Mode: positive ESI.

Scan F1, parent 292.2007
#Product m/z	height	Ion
91.055	13.6	C7H7+
101.060	5.3	C5H9O2+ (C11H17N3 lost)
119.048	19.1	C8H7O+ (C8H19N3O lost)
147.015	4.4
147.044	100.0	C9H7O2+ (C7H19N3 lost)
148.052	6.6
204.104	12.9	C12H14NO2+ (C4H12N2 lost)
260.026	4.6
C16H26N3O2+; most likely C16H25N3O2 as [M+H]+. No structure assigned. (p = 0.95). Retention time: 3.7 min.
Possible structures for C16H25N3O2 [M+H]+ (probability): 0.18 p-Coumaroyl spermidine, NCCCNCCCCNC(=O)C=Cc1ccc(O)cc1 | 0.16 NCCCCNCCCNC(=O)C=Cc1ccc(O)cc1 (in silico) | 0.66 other

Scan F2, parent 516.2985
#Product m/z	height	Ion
119.085	15.1	C9H11+
126.022	91.6	C2H8NO3S+
147.116	16.4	C11H15+
159.116	31.3	C12H15+
161.133	36.1	C12H17+
173.134	20.9
175.111	16.5	C12H15O+
175.148	21.5	C13H19+
185.132	16.1	C14H17+
199.148	25.3	C15H19+
208.063	47.2	C7H14NO4S+ (piece *C(C)CCC(=O)NCCS(=O)(=O)O)
213.163	25.2	C16H21+
319.243	44.8
337.252	100.0	C24H33O+ (C2H13NO6S lost)
338.259	23.2
355.261	27.9	C24H35O2+ (C2H11NO5S lost)
462.270	50.9	C26H40NO4S+ (3 H2O lost)
480.278	29.6	C26H42NO5S+ (2 H2O lost)
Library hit: taurohyocholic acid; C26H45NO7S; [M+H]+; C(CC(=O)NCCS(=O)(=O)O)C(C)C1CCC2C3C(O)C(O)C4CC(O)CCC4(C)C3CCC12C. Retention time: 4.3 min.

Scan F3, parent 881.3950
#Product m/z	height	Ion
129.098	7.5
177.054	100.0	C10H9O3+
178.057	7.0
245.131	4.9
263.139	8.0	C14H19N2O3+
265.154	81.7	C14H21N2O3+
266.156	16.6
291.131	13.1
359.169	4.9
374.210	7.3
441.200	91.3
442.204	25.3
443.203	5.3
463.185	24.0
464.191	10.9
618.322	37.6
619.334	17.0
878.496	4.6
Composition C48H57N4O12+; not identified further. (p = 0.97). Retention time: 4.4 min.

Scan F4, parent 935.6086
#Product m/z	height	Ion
104.106	7.1	C5H14NO+
184.073	14.0	C5H15NO4P+
450.295	3.9
468.308	100.0
469.311	21.9
470.319	3.9
935.609	13.6	C44H93N2O14P2+ (precursor)
Composition C44H93N2O14P2+; not identified further. (p = 0.98). Retention time: 6.1 min.

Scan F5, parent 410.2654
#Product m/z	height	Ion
98.984	5.8	H4O4P+
155.010	7.2	C3H8O5P+
238.252	100.0	C16H32N+ (C3H9O6P lost)
239.256	13.1
256.262	21.8	C16H34NO+ (C3H7O5P lost)
336.229	4.4	C16H35NO4P+ (C3H6O2 lost)
[M+H]+ of LPE O-14:1, C19H40NO6P. (p = 0.92). Retention time: 6.2 min.

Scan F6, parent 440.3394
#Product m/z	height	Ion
85.027	100.0	C4H5O2+
86.032	8.8
95.085	9.2	C7H11+
103.038	12.8	C4H7O3+
123.113	5.3
131.081	12.1
133.103	7.4
135.119	8.7
137.098	5.8
144.103	24.2	C7H14NO2+
145.049	11.2	C6H9O4+
145.103	12.5
151.108	6.7
204.122	6.3	C9H18NO4+
207.177	5.9
219.210	5.3	C16H27+
243.213	6.5
440.343	49.7
Lipid: CAR 18:2;O (C25H45NO5, [M+H]+). Retention time: 6.5 min.

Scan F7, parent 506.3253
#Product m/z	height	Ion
81.071	4.6	C6H9+
91.054	6.3	C7H7+
95.084	14.2	C7H11+
104.107	16.3	C5H14NO+
107.083	3.8
109.102	10.5	C8H13+
119.088	4.9
121.101	6.3	C9H13+
124.999	6.4	C2H6O4P+
149.132	4.4	C11H17+
161.132	7.0	C12H17+
170.057	7.1	C4H13NO4P+
184.075	100.0
185.075	4.1
337.273	39.8	C21H37O3+ (C4H12NO4P lost)
338.277	6.9
363.292	26.2	C23H39O3+ (C2H10NO4P lost)
364.284	4.0	C22H38NO3+ (C3H11O4P lost)
Lipid: LPC 17:2 (C25H48NO7P, [M+H]+). Retention time: 6.5 min.

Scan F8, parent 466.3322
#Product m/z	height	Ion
85.024	3.2
86.096	18.7	C5H12N+
98.983	3.2
104.107	54.2	C5H14NO+
125.001	46.5	C2H6O4P+
166.063	5.2
181.026	28.3
184.074	100.0
185.079	10.8
240.098	20.7	C8H19NO5P+
466.329	16.1	C23H49NO6P+ (precursor)
C23H49NO6P+; most likely C23H48NO6P as [M+H]+. No structure assigned. Class: Glycerophospholipids. (p = 0.98). Retention time: 6.6 min.

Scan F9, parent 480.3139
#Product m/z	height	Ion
93.071	6.3	C7H9+
95.087	14.4	C7H11+
97.102	5.4	C7H13+
98.985	4.4	H4O4P+
107.087	4.8	C8H11+
109.102	10.2	C8H13+
111.118	4.7	C8H15+
121.102	13.0	C9H13+
135.119	12.5
139.112	3.6
149.133	7.1	C11H17+
155.011	6.4
163.151	4.1
247.241	4.7	C18H31+
265.255	8.9	C18H33O+
308.297	17.3	C20H38NO+ (C3H9O6P lost)
339.292	100.0	C21H39O3+ (C2H8NO4P lost)
340.297	24.9
[M+H]+ of LPE 18:1, C23H46NO7P. (p = 0.96). Retention time: 6.7 min.

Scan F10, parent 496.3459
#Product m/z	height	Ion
86.095	3.5
104.107	25.0	C5H14NO+
125.003	11.6
184.076	100.0	C12H10NO+
185.076	11.8
313.280	11.2
314.278	3.4
Composition C24H51NO7P+; not identified further. Class: Glycerophospholipids. (p = 0.99). Retention time: 8.2 min.

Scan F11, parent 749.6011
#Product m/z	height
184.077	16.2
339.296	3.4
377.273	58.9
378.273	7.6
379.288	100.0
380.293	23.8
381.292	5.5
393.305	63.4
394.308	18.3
Unassigned. Retention time: 8.6 min.

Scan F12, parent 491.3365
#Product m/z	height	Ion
116.054	13.1	C5H10NS+
120.082	37.0	C8H10N+
121.086	6.3
166.085	14.7	C9H12NO2+
174.093	14.2
206.066	21.3
238.254	6.0	C16H32N+
240.272	31.6
241.274	6.5
252.274	4.6
264.268	5.3	C18H34N+
281.234	10.2
298.259	100.0	C18H36NS+ (C10H11NO3 lost)
299.262	23.7
300.254	4.9	C17H34NO3+ (C11H13NS lost)
342.318	9.4
388.325	15.8
491.335	7.0	C28H47N2O3S+ (precursor)
C28H47N2O3S+; most likely C28H46N2O3S as [M+H]+. No structure assigned. (p = 0.97). Retention time: 9.3 min.
Possible structures for C28H46N2O3S [M+H]+ (probability): 0.19 CCCCCCCCCCCCCCCC1NC(C(=O)NC(Cc2ccccc2)C(=O)O)CS1 (in silico) | 0.81 other

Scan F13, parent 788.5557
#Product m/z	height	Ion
115.076	4.0
122.108	4.8
131.083	4.0
164.010	4.4	C4H7NO4P+
184.075	100.0
219.146	3.9
335.267	5.8
337.281	26.0
338.284	12.5
341.314	5.1
480.353	5.7
482.250	5.3
603.550	4.1
605.567	6.8	C43H73O+ (C3H6NO6P lost)
786.604	6.6
Level 3: PC O-38:8 | C46H78NO7P | [M+H]+. Retention time: 9.8 min.

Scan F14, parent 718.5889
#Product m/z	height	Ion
184.076	12.6	C12H10NO+
256.265	15.6	C16H34NO+
264.271	31.6	C18H34N+
265.253	12.4	C18H33O+
272.259	12.1	C16H34NO2+
282.282	79.2
283.285	11.2
300.292	56.7	C18H38NO2+
301.299	7.4
318.302	30.7	C18H40NO3+
520.516	8.8
536.508	58.3	C34H66NO3+ (C6H14O6 lost)
537.512	24.8
538.525	100.0	C34H68NO3+ (C6H12O6 lost)
539.529	43.2
554.519	16.4	C34H68NO4+ (C6H12O5 lost)
556.535	41.2	C34H70NO4+ (C6H10O5 lost)
557.543	16.7
C40H80NO9+; most likely C40H79NO9 as [M+H]+. No structure assigned. (p = 0.97). Retention time: 10.1 min.

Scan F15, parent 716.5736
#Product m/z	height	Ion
184.075	4.1	C12H10NO+
252.273	19.4
253.274	4.8
264.271	100.0	C18H34N+
265.274	20.6
272.260	5.1	C16H34NO2+
282.282	11.5	C18H36NO+
506.498	5.7	C33H64NO2+
518.500	15.7
519.495	6.2	C38H63+ (C2H15NO9 lost)
520.505	4.3
536.510	9.0
C40H78NO9+; most likely C40H77NO9 as [M+H]+. No structure assigned. (p = 1.00). Retention time: 10.3 min.

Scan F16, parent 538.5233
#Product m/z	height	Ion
252.271	13.8
256.265	4.7	C16H34NO+
264.233	5.3
264.269	100.0	C18H34N+
265.272	29.1
282.277	15.0	C18H36NO+
283.291	4.3
Cer 18:1;O2/16:0, C34H67NO3, [M+H]+ (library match). Retention time: 12.0 min.

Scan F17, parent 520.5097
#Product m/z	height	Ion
211.207	5.2	C14H27O+
252.274	22.9
256.264	7.0	C16H34NO+
264.267	100.0	C18H34N+
265.275	37.0
266.275	16.0
282.287	36.1
283.281	7.7
ceramide; Cer 18:1;O2/16:0; C34H67NO3; [M+H-H2O]+. Retention time: 12.0 min.

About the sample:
Organism: Mus musculus
MS platform: maXis
Study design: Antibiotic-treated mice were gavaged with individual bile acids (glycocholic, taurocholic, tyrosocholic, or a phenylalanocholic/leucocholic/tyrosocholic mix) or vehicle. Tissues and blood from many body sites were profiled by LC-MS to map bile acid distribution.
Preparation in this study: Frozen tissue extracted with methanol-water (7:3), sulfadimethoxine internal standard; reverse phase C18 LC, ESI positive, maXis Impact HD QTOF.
Material: stomach
Method: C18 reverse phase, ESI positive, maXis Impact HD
Treatment: vehicle gavage
Background: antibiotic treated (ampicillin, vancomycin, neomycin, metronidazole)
Extract: methanol-water (7:3)
Health: healthy
Dataset: Antibiotic Mice All Tissue
MassIVE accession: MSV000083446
